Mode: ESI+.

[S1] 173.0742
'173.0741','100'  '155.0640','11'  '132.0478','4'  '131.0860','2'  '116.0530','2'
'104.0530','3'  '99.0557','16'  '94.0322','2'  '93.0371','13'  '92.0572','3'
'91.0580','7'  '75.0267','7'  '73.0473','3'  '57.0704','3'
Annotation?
Level 4: C7H13N2OS+. Observed at 15.5 min.
Peak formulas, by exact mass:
- 57.0704: C4H9+
- 75.0267: C3H7S+ (loss of C4H6N2O)
- 91.0580: C4H11S+ (loss of C3H2N2O)
- 93.0371: C3H9OS+ (loss of C4H4N2)
- 94.0322: C2H8NOS+ (loss of C5H5N)
- 99.0557: C4H7N2O+ (loss of C3H6S)
- 104.0530: C4H10NS+ (loss of C3H3NO)
- 116.0530: C5H10NS+ (loss of C2H3NO)
- 132.0478: C5H10NOS+ (loss of C2H3N)
- 155.0640: C7H11N2S+ (loss of H2O)
- 173.0741: C7H13N2OS+ precursor

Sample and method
Mass spectrometer: Q Exactive HF
Preparation in this study: Culture supernatant extracted by solid phase extraction (PPL); untargeted LC-MS/MS on Q Exactive HF.
Material: culture supernatant
Extract: solid phase extraction (PPL)
Project: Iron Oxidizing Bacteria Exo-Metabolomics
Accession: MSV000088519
